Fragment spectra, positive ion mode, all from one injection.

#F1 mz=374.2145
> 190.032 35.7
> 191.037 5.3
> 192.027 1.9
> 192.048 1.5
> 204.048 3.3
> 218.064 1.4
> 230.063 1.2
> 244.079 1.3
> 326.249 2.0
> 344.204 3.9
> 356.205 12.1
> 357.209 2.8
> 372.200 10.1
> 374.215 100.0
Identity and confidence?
Main product ions: 356.205 C22H30NOS+, 344.204 C21H30NOS+, 326.249 C22H32NO+, 204.048 C11H10NOS+, 192.048 C10H10NOS+. C22H32NO2S+ fits the precursor and fragments; [M+H]+ of C22H31NO2S. Structure not assigned. Retention 32.7 min.

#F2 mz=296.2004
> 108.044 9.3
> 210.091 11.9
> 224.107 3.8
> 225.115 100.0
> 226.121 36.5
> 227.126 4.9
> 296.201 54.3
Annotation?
Ion formula C20H26NO+; adduct and structure open. Retention 33.0 min.

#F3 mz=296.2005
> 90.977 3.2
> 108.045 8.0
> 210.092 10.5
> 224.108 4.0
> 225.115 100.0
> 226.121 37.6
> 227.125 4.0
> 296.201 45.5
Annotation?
Ion formula C20H26NO+; adduct and structure open. Retention 33.0 min.

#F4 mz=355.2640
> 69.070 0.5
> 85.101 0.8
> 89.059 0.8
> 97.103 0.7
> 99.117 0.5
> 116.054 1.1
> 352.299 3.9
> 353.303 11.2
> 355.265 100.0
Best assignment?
Unknown. Retention 33.8 min.

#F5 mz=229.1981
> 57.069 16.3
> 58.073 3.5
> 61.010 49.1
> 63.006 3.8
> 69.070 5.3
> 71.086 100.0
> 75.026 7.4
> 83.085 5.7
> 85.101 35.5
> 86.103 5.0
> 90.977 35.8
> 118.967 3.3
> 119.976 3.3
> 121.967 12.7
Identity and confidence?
Assigned ions: 85.101 C6H13+, 83.085 C6H11+, 75.026 C3H7S+, 71.086 C5H11+, 61.010 C2H5S+, 57.069 C4H9+. Ion formula C14H29S+; adduct and structure open. Retention 34.0 min.
Chance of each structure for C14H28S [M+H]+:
- 1-ethenylsulfanyldodecane, C=CSCCCCCCCCCCCC, p=12%
- not listed, p=88%

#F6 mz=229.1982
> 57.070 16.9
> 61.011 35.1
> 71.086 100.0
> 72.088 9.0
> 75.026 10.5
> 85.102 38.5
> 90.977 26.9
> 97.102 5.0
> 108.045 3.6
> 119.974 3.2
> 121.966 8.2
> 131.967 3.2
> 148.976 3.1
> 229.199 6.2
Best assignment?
Ion formula C14H29S+; adduct and structure open. Retention 34.0 min.
Chance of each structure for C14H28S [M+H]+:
- 1-ethenylsulfanyldodecane, C=CSCCCCCCCCCCCC, p=12%
- not listed, p=88%

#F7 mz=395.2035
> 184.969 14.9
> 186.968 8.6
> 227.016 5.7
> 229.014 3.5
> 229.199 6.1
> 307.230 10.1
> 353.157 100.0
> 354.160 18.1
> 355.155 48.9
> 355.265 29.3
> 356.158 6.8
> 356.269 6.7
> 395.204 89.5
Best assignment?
Unknown. Retention 34.1 min.

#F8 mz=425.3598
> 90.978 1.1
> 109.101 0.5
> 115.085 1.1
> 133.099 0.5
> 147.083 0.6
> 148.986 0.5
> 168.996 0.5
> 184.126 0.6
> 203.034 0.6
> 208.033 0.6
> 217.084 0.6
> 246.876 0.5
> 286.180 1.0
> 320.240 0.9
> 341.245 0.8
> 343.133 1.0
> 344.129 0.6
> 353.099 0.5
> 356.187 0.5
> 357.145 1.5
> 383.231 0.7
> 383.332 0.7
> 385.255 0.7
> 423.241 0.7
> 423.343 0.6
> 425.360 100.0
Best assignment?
Unknown. Retention 35.5 min.

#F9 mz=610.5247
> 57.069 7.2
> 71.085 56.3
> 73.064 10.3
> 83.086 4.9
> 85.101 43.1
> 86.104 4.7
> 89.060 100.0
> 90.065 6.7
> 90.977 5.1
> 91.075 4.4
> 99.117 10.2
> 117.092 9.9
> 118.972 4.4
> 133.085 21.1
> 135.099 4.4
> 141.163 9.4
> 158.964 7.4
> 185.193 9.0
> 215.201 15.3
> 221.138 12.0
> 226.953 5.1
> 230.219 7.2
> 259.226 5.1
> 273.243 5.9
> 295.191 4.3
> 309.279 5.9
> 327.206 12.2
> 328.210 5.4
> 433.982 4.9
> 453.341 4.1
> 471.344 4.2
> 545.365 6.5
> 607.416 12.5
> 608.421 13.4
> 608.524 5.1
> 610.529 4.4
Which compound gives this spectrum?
C33H72NO8+; most likely C33H68O8 as [M+NH4]+. No structure assigned. Retention 35.5 min.
Chance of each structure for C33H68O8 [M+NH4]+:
- CCCCCCCCCCOCCOCCOCCOCCOCCOCCOCCOCCCCCCCCC (in silico), p=12%
- not listed, p=88%

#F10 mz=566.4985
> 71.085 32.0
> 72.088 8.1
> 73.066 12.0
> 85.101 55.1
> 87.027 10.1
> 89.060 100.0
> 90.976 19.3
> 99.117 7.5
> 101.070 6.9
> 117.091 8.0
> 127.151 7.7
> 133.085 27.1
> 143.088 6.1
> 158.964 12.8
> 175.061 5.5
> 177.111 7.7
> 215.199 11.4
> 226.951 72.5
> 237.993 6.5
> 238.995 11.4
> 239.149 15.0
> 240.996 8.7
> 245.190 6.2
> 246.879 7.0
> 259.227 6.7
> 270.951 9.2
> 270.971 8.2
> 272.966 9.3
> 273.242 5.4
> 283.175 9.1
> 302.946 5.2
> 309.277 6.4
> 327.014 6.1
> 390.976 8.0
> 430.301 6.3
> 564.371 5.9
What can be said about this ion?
C31H68NO7+; most likely C31H64O7 as [M+NH4]+. No structure assigned. Class: Organooxygen compounds. Retention 35.7 min.
Chance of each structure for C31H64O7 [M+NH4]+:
- CCCCCCCCCCOCCOCCOCCOCCOCCOCCOCCCCCCCCC (in silico), p=10%
- not listed, p=90%

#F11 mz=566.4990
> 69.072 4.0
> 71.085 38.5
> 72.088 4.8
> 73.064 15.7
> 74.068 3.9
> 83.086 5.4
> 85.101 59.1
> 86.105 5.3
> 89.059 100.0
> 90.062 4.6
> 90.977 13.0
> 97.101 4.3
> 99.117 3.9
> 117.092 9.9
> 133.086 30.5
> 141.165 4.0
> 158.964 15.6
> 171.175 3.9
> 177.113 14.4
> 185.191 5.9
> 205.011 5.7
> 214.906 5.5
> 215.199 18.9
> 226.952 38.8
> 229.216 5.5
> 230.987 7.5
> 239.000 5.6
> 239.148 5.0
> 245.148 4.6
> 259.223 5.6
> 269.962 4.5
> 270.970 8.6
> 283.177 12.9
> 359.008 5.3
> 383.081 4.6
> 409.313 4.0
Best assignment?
C31H68NO7+; most likely C31H64O7 as [M+NH4]+. No structure assigned. Class: Organooxygen compounds. Retention 35.8 min.
Chance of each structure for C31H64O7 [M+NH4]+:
- CCCCCCCCCCOCCOCCOCCOCCOCCOCCOCCCCCCCCC (in silico), p=10%
- not listed, p=90%

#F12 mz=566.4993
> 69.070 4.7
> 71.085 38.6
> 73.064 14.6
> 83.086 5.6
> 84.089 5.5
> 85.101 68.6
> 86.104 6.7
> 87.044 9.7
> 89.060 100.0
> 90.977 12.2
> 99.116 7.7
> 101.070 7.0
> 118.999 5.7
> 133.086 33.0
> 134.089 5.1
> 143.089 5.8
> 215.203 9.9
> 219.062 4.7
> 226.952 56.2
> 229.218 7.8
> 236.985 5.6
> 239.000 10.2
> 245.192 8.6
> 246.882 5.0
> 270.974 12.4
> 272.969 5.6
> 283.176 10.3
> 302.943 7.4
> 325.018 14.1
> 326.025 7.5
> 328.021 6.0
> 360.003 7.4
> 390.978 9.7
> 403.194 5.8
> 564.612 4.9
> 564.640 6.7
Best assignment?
Fragment formulas: 85.101 C6H13+, 71.085 C5H11+. C31H68NO7+; most likely C31H64O7 as [M+NH4]+. No structure assigned. Retention 35.8 min.
Chance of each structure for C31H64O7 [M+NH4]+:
- CCCCCCCCCCOCCOCCOCCOCCOCCOCCOCCCCCCCCC (in silico), p=10%
- not listed, p=90%

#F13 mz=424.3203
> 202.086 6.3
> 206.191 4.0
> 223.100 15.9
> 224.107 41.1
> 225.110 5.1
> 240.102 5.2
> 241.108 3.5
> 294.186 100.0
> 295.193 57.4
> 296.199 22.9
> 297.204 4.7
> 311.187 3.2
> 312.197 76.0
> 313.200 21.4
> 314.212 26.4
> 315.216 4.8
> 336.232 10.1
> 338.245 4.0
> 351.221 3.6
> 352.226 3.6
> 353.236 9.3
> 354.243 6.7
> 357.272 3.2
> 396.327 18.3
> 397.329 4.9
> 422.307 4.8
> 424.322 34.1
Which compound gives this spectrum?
The ion is best explained as C28H42NO2+. Retention 36.1 min.

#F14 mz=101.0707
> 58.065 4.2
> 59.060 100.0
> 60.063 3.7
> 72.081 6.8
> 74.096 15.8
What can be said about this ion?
C4H9N2O+; most likely C4H8N2O as [M+H]+. No structure assigned. Retention 37.0 min.

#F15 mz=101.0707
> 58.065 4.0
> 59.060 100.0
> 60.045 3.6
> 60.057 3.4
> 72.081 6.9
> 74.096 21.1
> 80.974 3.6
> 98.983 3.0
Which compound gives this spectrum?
C4H9N2O+; most likely C4H8N2O as [M+H]+. No structure assigned. Retention 37.1 min.

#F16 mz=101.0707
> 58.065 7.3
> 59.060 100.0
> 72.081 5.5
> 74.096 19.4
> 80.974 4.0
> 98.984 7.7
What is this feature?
C4H9N2O+; most likely C4H8N2O as [M+H]+. No structure assigned. Retention 37.1 min.

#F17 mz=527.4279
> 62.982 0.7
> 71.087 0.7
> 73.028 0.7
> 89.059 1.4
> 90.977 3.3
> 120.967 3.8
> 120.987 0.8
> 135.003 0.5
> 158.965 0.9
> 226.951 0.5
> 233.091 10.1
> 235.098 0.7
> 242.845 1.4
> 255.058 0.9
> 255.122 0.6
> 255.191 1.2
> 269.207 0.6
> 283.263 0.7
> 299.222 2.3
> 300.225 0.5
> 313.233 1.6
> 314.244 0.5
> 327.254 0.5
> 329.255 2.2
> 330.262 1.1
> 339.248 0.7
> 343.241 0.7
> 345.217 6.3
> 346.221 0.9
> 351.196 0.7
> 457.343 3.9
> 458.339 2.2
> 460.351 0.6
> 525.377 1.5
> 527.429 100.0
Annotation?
Unknown. Retention 37.2 min.

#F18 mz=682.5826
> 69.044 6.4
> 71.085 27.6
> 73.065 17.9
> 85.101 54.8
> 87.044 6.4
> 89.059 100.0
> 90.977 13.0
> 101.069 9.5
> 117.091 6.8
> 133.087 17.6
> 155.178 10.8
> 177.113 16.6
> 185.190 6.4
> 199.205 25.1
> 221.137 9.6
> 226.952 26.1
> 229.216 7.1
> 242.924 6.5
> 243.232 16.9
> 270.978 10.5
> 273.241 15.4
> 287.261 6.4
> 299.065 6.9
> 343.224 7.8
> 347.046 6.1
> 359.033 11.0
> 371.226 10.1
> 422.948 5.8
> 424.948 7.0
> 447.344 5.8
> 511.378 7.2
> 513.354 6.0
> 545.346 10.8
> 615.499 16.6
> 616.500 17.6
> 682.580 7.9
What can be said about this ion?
Peaks explained: 199.205 C13H27O+, 85.101 C6H13+, 71.085 C5H11+. C37H80NO9+; most likely C37H76O9 as [M+NH4]+. No structure assigned. Retention 38.1 min.
Chance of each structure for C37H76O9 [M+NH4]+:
- CCCCCCCCCCCOCCOCCOCCOCCOCCOCCOCCOCCOCCCCCCCCCC (in silico), p=12%
- not listed, p=88%

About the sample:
Organism: Pseudomonas aeruginosa
MS platform: maXis
Preparation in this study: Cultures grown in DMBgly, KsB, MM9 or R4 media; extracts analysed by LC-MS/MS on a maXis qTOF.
Strain: TUEPA
Medium: DMBgly
Title: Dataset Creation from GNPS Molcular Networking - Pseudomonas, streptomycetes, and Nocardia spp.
